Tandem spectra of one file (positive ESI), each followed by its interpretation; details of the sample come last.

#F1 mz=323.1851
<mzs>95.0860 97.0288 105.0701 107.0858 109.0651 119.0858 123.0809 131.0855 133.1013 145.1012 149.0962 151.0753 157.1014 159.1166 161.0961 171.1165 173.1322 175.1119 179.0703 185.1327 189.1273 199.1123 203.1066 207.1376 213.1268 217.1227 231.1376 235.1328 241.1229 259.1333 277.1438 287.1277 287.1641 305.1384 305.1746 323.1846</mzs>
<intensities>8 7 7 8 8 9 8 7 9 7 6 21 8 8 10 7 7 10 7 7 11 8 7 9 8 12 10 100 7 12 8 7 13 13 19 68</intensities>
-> The ion is C18H27O5+. RT = 6.3 min.
Peak formulas, by exact mass: m/z 95.0860 C7H11+; m/z 97.0288 C5H5O2+; m/z 105.0701 C8H9+; m/z 107.0858 C8H11+; m/z 109.0651 C7H9O+; m/z 119.0858 C9H11+; m/z 123.0809 C8H11O+; m/z 131.0855 C10H11+ (C8H16O5 lost); m/z 133.1013 C10H13+ (C8H14O5 lost); m/z 145.1012 C11H13+ (C7H14O5 lost); m/z 149.0962 C10H13O+ (C8H14O4 lost); m/z 151.0753 C9H11O2+ (C9H16O3 lost); m/z 157.1014 C12H13+ (C6H14O5 lost); m/z 159.1166 C12H15+ (C6H12O5 lost); m/z 161.0961 C11H13O+ (C7H14O4 lost); m/z 171.1165 C13H15+ (C5H12O5 lost); m/z 173.1322 C13H17+ (C5H10O5 lost); m/z 175.1119 C12H15O+ (C6H12O4 lost); m/z 179.0703 C10H11O3+ (C8H16O2 lost); m/z 185.1327 C14H17+ (C4H10O5 lost); m/z 189.1273 C13H17O+ (C5H10O4 lost); m/z 203.1066 C13H15O2+ (C5H12O3 lost); m/z 207.1376 C13H19O2+ (C5H8O3 lost); m/z 213.1268 C15H17O+ (C3H10O4 lost); m/z 217.1227 C14H17O2+ (C4H10O3 lost); m/z 231.1376 C15H19O2+ (C3H8O3 lost); m/z 235.1328 C14H19O3+ (C4H8O2 lost); m/z 241.1229 C16H17O2+ (C2H10O3 lost); m/z 259.1333 C16H19O3+ (C2H8O2 lost); m/z 277.1438 C16H21O4+ (C2H6O lost); m/z 287.1641 C18H23O3+ (2 H2O lost); m/z 305.1746 C18H25O4+ (H2O lost); m/z 323.1846 precursor

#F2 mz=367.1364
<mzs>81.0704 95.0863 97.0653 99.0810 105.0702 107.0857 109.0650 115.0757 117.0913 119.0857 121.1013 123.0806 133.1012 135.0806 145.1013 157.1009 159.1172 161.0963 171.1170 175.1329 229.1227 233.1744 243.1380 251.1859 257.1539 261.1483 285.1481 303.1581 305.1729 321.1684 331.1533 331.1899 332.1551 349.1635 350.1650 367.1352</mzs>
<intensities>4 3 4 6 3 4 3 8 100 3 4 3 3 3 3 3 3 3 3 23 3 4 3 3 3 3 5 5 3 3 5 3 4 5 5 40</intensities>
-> The ion is C16H24NaO8+. Another ion of the same compound would help confirm this. RT = 6.3 min.
Peak formulas, by exact mass: m/z 99.0810 C6H11O+; m/z 115.0757 C6H11O2+; m/z 117.0913 C6H13O2+; m/z 175.1329 C9H19O3+ (C7H5NaO5 lost); m/z 367.1352 precursor

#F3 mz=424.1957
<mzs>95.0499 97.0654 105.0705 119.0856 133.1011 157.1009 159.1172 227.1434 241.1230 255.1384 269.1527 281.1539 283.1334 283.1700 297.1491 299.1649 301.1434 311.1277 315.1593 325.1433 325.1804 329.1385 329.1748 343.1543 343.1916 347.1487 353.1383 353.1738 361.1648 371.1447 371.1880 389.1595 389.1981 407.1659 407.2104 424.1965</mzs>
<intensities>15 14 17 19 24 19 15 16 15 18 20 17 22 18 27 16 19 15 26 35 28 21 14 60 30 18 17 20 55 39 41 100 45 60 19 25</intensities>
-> Ion C21H30NO8+, likely [M+NH4]+ of C21H26O8; structure open. RT = 6.3 min.
Peak formulas, by exact mass: m/z 95.0499 C6H7O+; m/z 97.0654 C6H9O+; m/z 105.0705 C8H9+; m/z 119.0856 C9H11+; m/z 133.1011 C10H13+; m/z 157.1009 C12H13+; m/z 159.1172 C12H15+; m/z 227.1434 C16H19O+ (C5H11NO7 lost); m/z 241.1230 C16H17O2+ (C5H13NO6 lost); m/z 255.1384 C17H19O2+ (C4H11NO6 lost); m/z 281.1539 C19H21O2+ (C2H9NO6 lost); m/z 283.1334 C18H19O3+ (C3H11NO5 lost); m/z 283.1700 C19H23O2+ (C2H7NO6 lost); m/z 297.1491 C19H21O3+ (C2H9NO5 lost); m/z 299.1649 C19H23O3+ (C2H7NO5 lost); m/z 301.1434 C18H21O4+ (C3H9NO4 lost); m/z 311.1277 C19H19O4+ (C2H11NO4 lost); m/z 315.1593 C19H23O4+ (C2H7NO4 lost); m/z 325.1433 C20H21O4+ (CH9NO4 lost); m/z 329.1385 C19H21O5+ (C2H9NO3 lost); m/z 329.1748 C20H25O4+ (CH5NO4 lost); m/z 343.1543 C20H23O5+ (CH7NO3 lost); m/z 347.1487 C19H23O6+ (C2H7NO2 lost); m/z 353.1383 C21H21O5+ (H9NO3 lost); m/z 361.1648 C20H25O6+ (CH5NO2 lost); m/z 389.1595 C21H25O7+ (H2O + NH3 lost); m/z 424.1965 precursor

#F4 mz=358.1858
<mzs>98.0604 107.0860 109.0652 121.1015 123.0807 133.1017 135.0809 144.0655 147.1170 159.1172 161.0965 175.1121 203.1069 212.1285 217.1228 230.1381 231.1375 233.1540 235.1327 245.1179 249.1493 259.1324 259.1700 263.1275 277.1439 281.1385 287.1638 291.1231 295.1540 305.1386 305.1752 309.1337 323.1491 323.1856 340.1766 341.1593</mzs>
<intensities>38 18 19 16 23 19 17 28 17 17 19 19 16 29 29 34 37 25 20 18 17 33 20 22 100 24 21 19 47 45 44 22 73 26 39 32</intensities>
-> The ion is C17H28NO7+. RT = 6.3 min.
Peak formulas, by exact mass: m/z 107.0860 C8H11+; m/z 109.0652 C7H9O+; m/z 121.1015 C9H13+; m/z 123.0807 C8H11O+; m/z 133.1017 C10H13+; m/z 135.0809 C9H11O+; m/z 147.1170 C11H15+; m/z 159.1172 C12H15+ (C5H13NO7 lost); m/z 161.0965 C11H13O+ (C6H15NO6 lost); m/z 175.1121 C12H15O+ (C5H13NO6 lost); m/z 212.1285 C11H18NO3+ (C6H10O4 lost); m/z 217.1228 C14H17O2+ (C3H11NO5 lost); m/z 230.1381 C11H20NO4+ (C6H8O3 lost); m/z 231.1375 C15H19O2+ (C2H9NO5 lost); m/z 233.1540 C15H21O2+ (C2H7NO5 lost); m/z 235.1327 C14H19O3+ (C3H9NO4 lost); m/z 245.1179 C15H17O3+ (C2H11NO4 lost); m/z 249.1493 C15H21O3+ (C2H7NO4 lost); m/z 259.1324 C16H19O3+ (CH9NO4 lost); m/z 263.1275 C15H19O4+ (C2H9NO3 lost); m/z 277.1439 C16H21O4+ (CH7NO3 lost); m/z 281.1385 C15H21O5+ (C2H7NO2 lost); m/z 291.1231 C16H19O5+ (CH9NO2 lost); m/z 295.1540 C16H23O5+ (CH5NO2 lost); m/z 305.1386 C17H21O5+ (2 H2O + NH3 lost); m/z 309.1337 C16H21O6+ (CH7NO lost); m/z 323.1491 C17H23O6+ (H2O + NH3 lost); m/z 340.1766 C17H26NO6+ (H2O lost); m/z 341.1593 C17H25O7+ (NH3 lost)

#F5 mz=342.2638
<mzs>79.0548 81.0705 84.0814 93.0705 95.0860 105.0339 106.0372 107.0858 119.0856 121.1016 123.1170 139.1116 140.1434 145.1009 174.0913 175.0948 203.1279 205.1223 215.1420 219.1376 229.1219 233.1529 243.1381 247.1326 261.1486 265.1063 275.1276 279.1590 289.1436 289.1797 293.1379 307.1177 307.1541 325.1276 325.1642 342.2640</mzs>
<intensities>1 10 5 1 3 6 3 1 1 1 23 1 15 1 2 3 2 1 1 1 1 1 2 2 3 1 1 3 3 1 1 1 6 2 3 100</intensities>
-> The ion is C19H36NO4+. Likely class: Fatty Acyls. RT = 6.3 min.
Peak formulas, by exact mass: m/z 79.0548 C6H7+; m/z 81.0705 C6H9+; m/z 84.0814 C5H10N+; m/z 93.0705 C7H9+; m/z 95.0860 C7H11+; m/z 105.0339 C7H5O+; m/z 107.0858 C8H11+; m/z 119.0856 C9H11+; m/z 121.1016 C9H13+; m/z 123.1170 C9H15+; m/z 140.1434 C9H18N+; m/z 145.1009 C11H13+ (C8H23NO4 lost); m/z 174.0913 C11H12NO+ (C8H24O3 lost); m/z 203.1279 C10H19O4+ (C9H17N lost); m/z 342.2640 precursor

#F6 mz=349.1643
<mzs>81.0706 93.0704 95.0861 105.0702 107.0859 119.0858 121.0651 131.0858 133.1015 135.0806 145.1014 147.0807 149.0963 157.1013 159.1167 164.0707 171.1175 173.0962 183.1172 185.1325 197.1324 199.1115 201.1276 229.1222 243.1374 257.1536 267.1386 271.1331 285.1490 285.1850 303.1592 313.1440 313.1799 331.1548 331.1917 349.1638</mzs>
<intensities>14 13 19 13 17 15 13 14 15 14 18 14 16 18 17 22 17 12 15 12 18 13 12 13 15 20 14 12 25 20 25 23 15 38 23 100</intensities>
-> The ion is C19H25O6+. RT = 6.3 min.
Peak formulas, by exact mass: m/z 81.0706 C6H9+; m/z 93.0704 C7H9+; m/z 95.0861 C7H11+; m/z 105.0702 C8H9+; m/z 107.0859 C8H11+; m/z 119.0858 C9H11+; m/z 121.0651 C8H9O+; m/z 131.0858 C10H11+; m/z 133.1015 C10H13+; m/z 135.0806 C9H11O+; m/z 145.1014 C11H13+; m/z 147.0807 C10H11O+; m/z 149.0963 C10H13O+; m/z 157.1013 C12H13+ (C7H12O6 lost); m/z 159.1167 C12H15+ (C7H10O6 lost); m/z 171.1175 C13H15+ (C6H10O6 lost); m/z 173.0962 C12H13O+ (C7H12O5 lost); m/z 183.1172 C14H15+ (C5H10O6 lost); m/z 185.1325 C14H17+ (C5H8O6 lost); m/z 197.1324 C15H17+ (C4H8O6 lost); m/z 199.1115 C14H15O+ (C5H10O5 lost); m/z 201.1276 C14H17O+ (C5H8O5 lost); m/z 229.1222 C15H17O2+ (C4H8O4 lost); m/z 243.1374 C16H19O2+ (C3H6O4 lost); m/z 257.1536 C17H21O2+ (C2H4O4 lost); m/z 267.1386 C18H19O2+ (CH6O4 lost); m/z 271.1331 C17H19O3+ (C2H6O3 lost); m/z 285.1490 C18H21O3+ (CH2O2 + H2O lost); m/z 303.1592 C18H23O4+ (CH2O2 lost); m/z 313.1440 C19H21O4+ (2 H2O lost); m/z 331.1548 C19H23O5+ (H2O lost); m/z 349.1638 precursor

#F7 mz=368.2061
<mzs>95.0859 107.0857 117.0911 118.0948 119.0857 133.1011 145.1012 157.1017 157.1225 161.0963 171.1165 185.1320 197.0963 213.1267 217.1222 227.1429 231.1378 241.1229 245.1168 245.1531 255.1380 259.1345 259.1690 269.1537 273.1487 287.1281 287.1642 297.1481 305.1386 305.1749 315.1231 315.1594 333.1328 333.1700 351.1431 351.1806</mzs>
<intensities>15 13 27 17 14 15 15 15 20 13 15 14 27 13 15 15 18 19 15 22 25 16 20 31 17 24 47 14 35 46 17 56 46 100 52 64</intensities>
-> Ion C19H30NO6+, likely [M+NH4]+ of C19H26O6; structure open. RT = 6.3 min.
Peak formulas, by exact mass: m/z 95.0859 C7H11+; m/z 107.0857 C8H11+; m/z 117.0911 C6H13O2+; m/z 119.0857 C9H11+; m/z 133.1011 C10H13+; m/z 145.1012 C11H13+; m/z 157.1017 C12H13+; m/z 157.1225 C9H17O2+; m/z 161.0963 C11H13O+; m/z 171.1165 C13H15+ (C6H15NO6 lost); m/z 185.1320 C14H17+ (C5H13NO6 lost); m/z 197.0963 C14H13O+ (C5H17NO5 lost); m/z 217.1222 C14H17O2+ (C5H13NO4 lost); m/z 227.1429 C16H19O+ (C3H11NO5 lost); m/z 231.1378 C15H19O2+ (C4H11NO4 lost); m/z 241.1229 C16H17O2+ (C3H13NO4 lost); m/z 245.1531 C16H21O2+ (C3H9NO4 lost); m/z 255.1380 C17H19O2+ (C2H11NO4 lost); m/z 259.1690 C17H23O2+ (C2H7NO4 lost); m/z 269.1537 C18H21O2+ (CH9NO4 lost); m/z 273.1487 C17H21O3+ (C2H9NO3 lost); m/z 287.1281 C17H19O4+ (C2H11NO2 lost); m/z 287.1642 C18H23O3+ (CH7NO3 lost); m/z 297.1481 C19H21O3+ (H9NO3 lost); m/z 305.1386 C17H21O5+ (C2H9NO lost); m/z 305.1749 C18H25O4+ (CH5NO2 lost); m/z 315.1594 C19H23O4+ (2 H2O + NH3 lost); m/z 333.1700 C19H25O5+ (H2O + NH3 lost); m/z 351.1806 C19H27O6+ (NH3 lost)

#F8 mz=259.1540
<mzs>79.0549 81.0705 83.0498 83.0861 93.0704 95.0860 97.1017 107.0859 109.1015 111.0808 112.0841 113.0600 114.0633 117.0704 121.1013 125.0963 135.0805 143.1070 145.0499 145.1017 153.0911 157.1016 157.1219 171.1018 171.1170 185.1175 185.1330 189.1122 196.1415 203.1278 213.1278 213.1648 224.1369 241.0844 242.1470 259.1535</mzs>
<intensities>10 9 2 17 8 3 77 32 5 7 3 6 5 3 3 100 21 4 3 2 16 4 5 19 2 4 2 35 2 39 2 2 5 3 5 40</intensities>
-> The ion is C13H23O5+. RT = 6.4 min.
Peak formulas, by exact mass: m/z 79.0549 C6H7+ (C7H16O5 lost); m/z 81.0705 C6H9+ (C7H14O5 lost); m/z 83.0861 C6H11+ (C7H12O5 lost); m/z 93.0704 C7H9+ (C6H14O5 lost); m/z 97.1017 C7H13+ (C6H10O5 lost); m/z 107.0859 C8H11+ (C5H12O5 lost); m/z 109.1015 C8H13+ (C5H10O5 lost); m/z 111.0808 C7H11O+ (C6H12O4 lost); m/z 113.0600 C6H9O2+ (C7H14O3 lost); m/z 125.0963 C8H13O+ (C5H10O4 lost); m/z 135.0805 C9H11O+ (C4H12O4 lost); m/z 143.1070 C8H15O2+ (C5H8O3 lost); m/z 153.0911 C9H13O2+ (C4H10O3 lost); m/z 157.1016 C12H13+ (CH10O5 lost); m/z 157.1219 C9H17O2+ (C4H6O3 lost); m/z 171.1018 C9H15O3+ (C4H8O2 lost); m/z 185.1175 C10H17O3+ (C3H6O2 lost); m/z 189.1122 C9H17O4+ (C4H6O lost); m/z 203.1278 C10H19O4+ (C3H4O lost); m/z 259.1535 precursor

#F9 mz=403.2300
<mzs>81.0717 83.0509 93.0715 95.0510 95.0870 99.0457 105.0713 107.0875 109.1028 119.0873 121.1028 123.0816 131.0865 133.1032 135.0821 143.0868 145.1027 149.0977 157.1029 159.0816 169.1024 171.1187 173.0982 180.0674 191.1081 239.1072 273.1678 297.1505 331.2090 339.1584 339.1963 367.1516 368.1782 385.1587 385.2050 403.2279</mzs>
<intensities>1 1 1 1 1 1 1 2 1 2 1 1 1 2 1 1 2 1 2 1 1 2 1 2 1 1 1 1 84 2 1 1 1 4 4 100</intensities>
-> No annotation. RT = 6.5 min

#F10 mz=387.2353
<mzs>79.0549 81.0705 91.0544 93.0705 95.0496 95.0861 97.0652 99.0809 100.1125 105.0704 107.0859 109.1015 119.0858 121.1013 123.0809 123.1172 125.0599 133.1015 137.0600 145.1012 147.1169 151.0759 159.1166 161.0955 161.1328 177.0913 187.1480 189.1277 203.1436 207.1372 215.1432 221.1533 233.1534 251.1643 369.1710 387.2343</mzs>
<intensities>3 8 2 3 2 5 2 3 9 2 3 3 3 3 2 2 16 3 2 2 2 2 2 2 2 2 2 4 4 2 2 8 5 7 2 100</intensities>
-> Ion C18H36NaO7+, likely [M+Na]+ of C18H36O7; structure open. Likely class: Organooxygen compounds. Another ion of the same compound would help confirm this. RT = 6.5 min.
Peak formulas, by exact mass: m/z 79.0549 C6H7+; m/z 81.0705 C6H9+; m/z 91.0544 C7H7+; m/z 93.0705 C7H9+; m/z 95.0496 C6H7O+; m/z 95.0861 C7H11+; m/z 97.0652 C6H9O+; m/z 99.0809 C6H11O+; m/z 105.0704 C8H9+; m/z 107.0859 C8H11+; m/z 109.1015 C8H13+; m/z 119.0858 C9H11+; m/z 121.1013 C9H13+; m/z 123.0809 C8H11O+; m/z 123.1172 C9H15+; m/z 125.0599 C7H9O2+; m/z 133.1015 C10H13+; m/z 137.0600 C8H9O2+; m/z 145.1012 C11H13+; m/z 147.1169 C11H15+; m/z 151.0759 C9H11O2+; m/z 159.1166 C12H15+; m/z 161.0955 C11H13O+; m/z 161.1328 C12H17+; m/z 177.0913 C11H13O2+; m/z 187.1480 C14H19+; m/z 189.1277 C13H17O+ (C5H19NaO6 lost); m/z 203.1436 C14H19O+ (C4H17NaO6 lost); m/z 207.1372 C13H19O2+ (C5H17NaO5 lost); m/z 215.1432 C15H19O+ (C3H17NaO6 lost); m/z 233.1534 C15H21O2+ (C3H15NaO5 lost); m/z 251.1643 C15H23O3+ (C3H13NaO4 lost); m/z 387.2343 precursor

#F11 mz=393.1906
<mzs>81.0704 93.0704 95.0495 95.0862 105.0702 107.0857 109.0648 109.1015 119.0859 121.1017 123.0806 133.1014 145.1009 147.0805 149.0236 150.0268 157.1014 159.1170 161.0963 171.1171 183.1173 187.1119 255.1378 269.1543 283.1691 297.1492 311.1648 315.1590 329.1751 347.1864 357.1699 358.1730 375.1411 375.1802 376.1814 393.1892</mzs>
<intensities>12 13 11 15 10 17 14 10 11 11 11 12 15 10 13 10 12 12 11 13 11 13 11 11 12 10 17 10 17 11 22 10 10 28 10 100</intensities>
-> Ion C21H29O7+, likely [M+H]+ of C21H28O7; structure open. RT = 6.6 min.
Peak formulas, by exact mass: m/z 81.0704 C6H9+; m/z 93.0704 C7H9+; m/z 95.0495 C6H7O+; m/z 95.0862 C7H11+; m/z 105.0702 C8H9+; m/z 107.0857 C8H11+; m/z 109.0648 C7H9O+; m/z 109.1015 C8H13+; m/z 119.0859 C9H11+; m/z 121.1017 C9H13+; m/z 123.0806 C8H11O+; m/z 133.1014 C10H13+; m/z 145.1009 C11H13+; m/z 147.0805 C10H11O+; m/z 149.0236 C8H5O3+; m/z 157.1014 C12H13+; m/z 159.1170 C12H15+; m/z 161.0963 C11H13O+; m/z 171.1171 C13H15+; m/z 183.1173 C14H15+; m/z 187.1119 C13H15O+; m/z 255.1378 C17H19O2+ (C4H10O5 lost); m/z 269.1543 C18H21O2+ (C3H8O5 lost); m/z 283.1691 C19H23O2+ (C2H6O5 lost); m/z 297.1492 C19H21O3+ (C2H8O4 lost); m/z 311.1648 C20H23O3+ (CH6O4 lost); m/z 315.1590 C19H23O4+ (C2H6O3 lost); m/z 329.1751 C20H25O4+ (CH2O2 + H2O lost); m/z 347.1864 C20H27O5+ (CH2O2 lost); m/z 357.1699 C21H25O5+ (2 H2O lost); m/z 375.1802 C21H27O6+ (H2O lost); m/z 393.1892 precursor

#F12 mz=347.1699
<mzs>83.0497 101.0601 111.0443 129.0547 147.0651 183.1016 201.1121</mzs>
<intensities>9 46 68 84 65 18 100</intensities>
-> Ion C16H27O8+, likely [M+H]+ of C16H26O8; structure open. RT = 6.6 min.
Candidates for C16H26O8 [M+H]+, with the chance of each: 6-[4-(5-carboxypentanoyloxy)butoxy]-6-oxohexanoic acid, O=C(O)CCCCC(=O)OCCCCOC(=O)CCCCC(=O)O: 0.46; 6-[3-(5-carboxypentanoyloxy)butoxy]-6-oxohexanoic acid, CC(CCOC(=O)CCCCC(=O)O)OC(=O)CCCCC(=O)O: 0.15; CC(COC(=O)CCCCC(=O)O)COC(=O)CCCCC(=O)O: 0.05; not listed: 0.34
Peak formulas, by exact mass: m/z 83.0497 C5H7O+; m/z 101.0601 C5H9O2+; m/z 111.0443 C6H7O2+; m/z 129.0547 C6H9O3+; m/z 147.0651 C6H11O4+; m/z 183.1016 C10H15O3+ (C6H12O5 lost); m/z 201.1121 C10H17O4+ (C6H10O4 lost)

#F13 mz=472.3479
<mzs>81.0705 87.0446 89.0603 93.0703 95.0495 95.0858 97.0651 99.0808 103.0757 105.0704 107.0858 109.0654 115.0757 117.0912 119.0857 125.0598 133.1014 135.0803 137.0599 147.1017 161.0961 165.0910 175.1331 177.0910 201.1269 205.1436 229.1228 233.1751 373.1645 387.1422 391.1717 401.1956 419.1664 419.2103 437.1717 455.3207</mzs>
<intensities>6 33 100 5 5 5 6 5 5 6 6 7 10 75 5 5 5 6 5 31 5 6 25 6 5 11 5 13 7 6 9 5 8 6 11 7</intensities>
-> Ion C22H50NO9+, likely [M+NH4]+ of C22H46O9; structure open. Likely class: Organooxygen compounds. RT = 6.6 min.
Peak formulas, by exact mass: m/z 81.0705 C6H9+; m/z 87.0446 C4H7O2+; m/z 89.0603 C4H9O2+; m/z 93.0703 C7H9+; m/z 95.0495 C6H7O+; m/z 95.0858 C7H11+; m/z 97.0651 C6H9O+; m/z 99.0808 C6H11O+; m/z 103.0757 C5H11O2+; m/z 105.0704 C8H9+; m/z 107.0858 C8H11+; m/z 109.0654 C7H9O+; m/z 115.0757 C6H11O2+; m/z 117.0912 C6H13O2+; m/z 119.0857 C9H11+; m/z 125.0598 C7H9O2+; m/z 133.1014 C10H13+; m/z 135.0803 C9H11O+; m/z 137.0599 C8H9O2+; m/z 147.1017 C7H15O3+; m/z 161.0961 C11H13O+; m/z 165.0910 C10H13O2+; m/z 175.1331 C9H19O3+; m/z 177.0910 C11H13O2+; m/z 201.1269 C14H17O+; m/z 205.1436 C10H21O4+; m/z 229.1228 C15H17O2+; m/z 233.1751 C12H25O4+; m/z 455.3207 C22H47O9+ (NH3 lost)

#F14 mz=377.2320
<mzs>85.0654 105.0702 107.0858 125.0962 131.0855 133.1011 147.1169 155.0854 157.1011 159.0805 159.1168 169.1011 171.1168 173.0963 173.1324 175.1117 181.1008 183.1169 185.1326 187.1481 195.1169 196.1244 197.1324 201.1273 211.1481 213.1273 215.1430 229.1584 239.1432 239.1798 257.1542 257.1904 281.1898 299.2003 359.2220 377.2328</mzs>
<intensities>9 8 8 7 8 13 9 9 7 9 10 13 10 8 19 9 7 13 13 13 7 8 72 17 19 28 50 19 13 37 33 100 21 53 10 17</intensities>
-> The ion is C22H33O5+. RT = 6.6 min.
Peak formulas, by exact mass: m/z 85.0654 C5H9O+; m/z 105.0702 C8H9+; m/z 107.0858 C8H11+; m/z 125.0962 C8H13O+; m/z 131.0855 C10H11+; m/z 133.1011 C10H13+; m/z 147.1169 C11H15+; m/z 155.0854 C12H11+; m/z 157.1011 C12H13+; m/z 159.0805 C11H11O+; m/z 159.1168 C12H15+; m/z 169.1011 C13H13+; m/z 171.1168 C13H15+; m/z 173.0963 C12H13O+; m/z 173.1324 C13H17+; m/z 175.1117 C12H15O+; m/z 181.1008 C14H13+ (C8H20O5 lost); m/z 183.1169 C14H15+ (C8H18O5 lost); m/z 185.1326 C14H17+ (C8H16O5 lost); m/z 187.1481 C14H19+ (C8H14O5 lost); m/z 195.1169 C15H15+ (C7H18O5 lost); m/z 197.1324 C15H17+ (C7H16O5 lost); m/z 201.1273 C14H17O+ (C8H16O4 lost); m/z 211.1481 C16H19+ (C6H14O5 lost); m/z 213.1273 C15H17O+ (C7H16O4 lost); m/z 215.1430 C15H19O+ (C7H14O4 lost); m/z 229.1584 C16H21O+ (C6H12O4 lost); m/z 239.1798 C18H23+ (C4H10O5 lost); m/z 257.1542 C17H21O2+ (C5H12O3 lost); m/z 257.1904 C18H25O+ (C4H8O4 lost); m/z 281.1898 C20H25O+ (C2H8O4 lost); m/z 299.2003 C20H27O2+ (C2H6O3 lost); m/z 359.2220 C22H31O4+ (H2O lost); m/z 377.2328 precursor

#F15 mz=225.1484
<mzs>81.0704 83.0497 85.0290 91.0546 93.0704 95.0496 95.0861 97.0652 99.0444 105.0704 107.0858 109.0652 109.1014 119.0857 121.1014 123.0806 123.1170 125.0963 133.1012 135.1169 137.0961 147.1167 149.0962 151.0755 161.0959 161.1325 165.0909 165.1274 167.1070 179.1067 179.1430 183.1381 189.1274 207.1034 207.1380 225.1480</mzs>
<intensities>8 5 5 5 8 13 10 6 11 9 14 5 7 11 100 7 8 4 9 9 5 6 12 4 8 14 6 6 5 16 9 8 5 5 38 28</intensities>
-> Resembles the [M+H]+ spectrum of Walleminone (C=C1CC(O)C(O)C(C)C(=O)CC2C1CC2(C)C, m/z 253.1798); the precursor differs by -C2H4. Formula C13H20O3, [M+H]+. The formula is firmer than the structure. RT = 6.6 min.
Peak formulas, by exact mass: m/z 81.0704 C6H9+ (C7H12O3 lost); m/z 83.0497 C5H7O+ (C8H14O2 lost); m/z 85.0290 C4H5O2+ (C9H16O lost); m/z 91.0546 C7H7+ (C6H14O3 lost); m/z 93.0704 C7H9+ (C6H12O3 lost); m/z 95.0496 C6H7O+ (C7H14O2 lost); m/z 95.0861 C7H11+ (C6H10O3 lost); m/z 97.0652 C6H9O+ (C7H12O2 lost); m/z 99.0444 C5H7O2+ (C8H14O lost); m/z 105.0704 C8H9+ (C5H12O3 lost); m/z 107.0858 C8H11+ (C5H10O3 lost); m/z 109.0652 C7H9O+ (C6H12O2 lost); m/z 109.1014 C8H13+ (C5H8O3 lost); m/z 119.0857 C9H11+ (C4H10O3 lost); m/z 121.1014 C9H13+ (C4H8O3 lost); m/z 123.0806 C8H11O+ (C5H10O2 lost); m/z 123.1170 C9H15+ (C4H6O3 lost); m/z 125.0963 C8H13O+ (C5H8O2 lost); m/z 133.1012 C10H13+ (C3H8O3 lost); m/z 135.1169 C10H15+ (C3H6O3 lost); m/z 137.0961 C9H13O+ (C4H8O2 lost); m/z 147.1167 C11H15+ (C2H6O3 lost); m/z 149.0962 C10H13O+ (C3H8O2 lost); m/z 151.0755 C9H11O2+ (C4H10O lost); m/z 161.0959 C11H13O+ (C2H8O2 lost); m/z 161.1325 C12H17+ (CH2O2 + H2O lost); m/z 165.0909 C10H13O2+ (C3H8O lost); m/z 167.1070 C10H15O2+ (C3H6O lost); m/z 179.1067 C11H15O2+ (C2H6O lost); m/z 179.1430 C12H19O+ (CH2O2 lost); m/z 189.1274 C13H17O+ (2 H2O lost); m/z 207.1380 C13H19O2+ (H2O lost); m/z 225.1480 precursor

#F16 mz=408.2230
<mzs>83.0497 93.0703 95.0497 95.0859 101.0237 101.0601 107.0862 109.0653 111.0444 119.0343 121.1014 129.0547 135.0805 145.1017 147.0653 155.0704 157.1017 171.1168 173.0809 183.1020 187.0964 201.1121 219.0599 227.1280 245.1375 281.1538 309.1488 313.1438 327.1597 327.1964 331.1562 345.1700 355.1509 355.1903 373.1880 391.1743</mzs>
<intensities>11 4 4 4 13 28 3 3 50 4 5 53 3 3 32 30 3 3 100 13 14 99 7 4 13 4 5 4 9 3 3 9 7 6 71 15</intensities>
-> Ion C18H34NO9+, likely [M+NH4]+ of C18H30O9; structure open. RT = 6.7 min.
Candidates for C18H30O9 [M+NH4]+, with the chance of each: O=C(O)CCCCC(=O)OCCCCOC(=O)CCCCC(=O)OCCO (in silico): 0.13; not listed: 0.87
Peak formulas, by exact mass: m/z 83.0497 C5H7O+; m/z 93.0703 C7H9+; m/z 95.0497 C6H7O+; m/z 95.0859 C7H11+; m/z 101.0237 C4H5O3+; m/z 101.0601 C5H9O2+; m/z 111.0444 C6H7O2+; m/z 121.1014 C9H13+; m/z 129.0547 C6H9O3+; m/z 147.0653 C6H11O4+; m/z 155.0704 C8H11O3+; m/z 173.0809 C8H13O4+; m/z 183.1020 C10H15O3+; m/z 187.0964 C9H15O4+; m/z 201.1121 C10H17O4+

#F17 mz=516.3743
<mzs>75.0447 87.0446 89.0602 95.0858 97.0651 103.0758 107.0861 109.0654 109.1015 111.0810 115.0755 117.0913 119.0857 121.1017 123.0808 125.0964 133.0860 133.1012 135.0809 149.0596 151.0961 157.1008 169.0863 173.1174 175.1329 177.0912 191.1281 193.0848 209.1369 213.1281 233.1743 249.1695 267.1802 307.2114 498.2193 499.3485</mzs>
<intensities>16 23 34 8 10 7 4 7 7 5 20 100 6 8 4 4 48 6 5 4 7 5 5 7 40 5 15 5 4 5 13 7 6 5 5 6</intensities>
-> Ion C24H54NO10+, likely [M+NH4]+ of C24H50O10; structure open. RT = 6.7 min.
Peak formulas, by exact mass: m/z 75.0447 C3H7O2+; m/z 87.0446 C4H7O2+; m/z 89.0602 C4H9O2+; m/z 95.0858 C7H11+; m/z 97.0651 C6H9O+; m/z 103.0758 C5H11O2+; m/z 107.0861 C8H11+; m/z 109.0654 C7H9O+; m/z 109.1015 C8H13+; m/z 111.0810 C7H11O+; m/z 115.0755 C6H11O2+; m/z 117.0913 C6H13O2+; m/z 119.0857 C9H11+; m/z 121.1017 C9H13+; m/z 123.0808 C8H11O+; m/z 125.0964 C8H13O+; m/z 133.0860 C6H13O3+; m/z 133.1012 C10H13+; m/z 135.0809 C9H11O+; m/z 149.0596 C9H9O2+; m/z 151.0961 C6H15O4+; m/z 157.1008 C12H13+; m/z 169.0863 C9H13O3+; m/z 173.1174 C9H17O3+; m/z 175.1329 C9H19O3+; m/z 177.0912 C11H13O2+; m/z 191.1281 C9H19O4+; m/z 213.1281 C15H17O+; m/z 233.1743 C12H25O4+; m/z 249.1695 C12H25O5+; m/z 267.1802 C12H27O6+; m/z 499.3485 C24H51O10+ (NH3 lost)

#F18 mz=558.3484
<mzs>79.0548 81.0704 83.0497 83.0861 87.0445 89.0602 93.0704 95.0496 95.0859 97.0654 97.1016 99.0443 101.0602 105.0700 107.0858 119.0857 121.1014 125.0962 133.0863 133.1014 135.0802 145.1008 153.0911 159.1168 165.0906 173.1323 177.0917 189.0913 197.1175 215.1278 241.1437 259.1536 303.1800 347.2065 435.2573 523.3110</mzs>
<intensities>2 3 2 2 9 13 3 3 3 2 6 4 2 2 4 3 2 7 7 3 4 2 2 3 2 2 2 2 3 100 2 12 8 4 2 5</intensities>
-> Ion C25H52NO12+, likely [M+NH4]+ of C25H48O12; structure open. RT = 6.7 min.
Candidates for C25H48O12 [M+NH4]+, with the chance of each: O=C(O)CCCCCCCC(=O)OCCOCCOCCOCCOCCOCCOCCOCCO (in silico): 0.13; O=C(CCCCCCCC(=O)OCCOCCOCCOCCO)OCCOCCOCCOCCO (in silico): 0.09; not listed: 0.78
Peak formulas, by exact mass: m/z 87.0445 C4H7O2+; m/z 89.0602 C4H9O2+; m/z 97.1016 C7H13+; m/z 107.0858 C8H11+; m/z 125.0962 C8H13O+; m/z 133.0863 C6H13O3+; m/z 215.1278 C11H19O4+; m/z 259.1536 C13H23O5+; m/z 303.1800 C15H27O6+; m/z 523.3110 C25H47O11+ (H2O + NH3 lost)

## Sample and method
Source given for the study: environmental samples
Acquired on: Q Exactive
Sample: method: C18 reverse phase, Q Exactive; setting: nearshore; extract: solid phase extraction (PPL), methanol elution; material: seawater dissolved organic matter; depth (m): 11
Project: DOM samples from Aruba 2019
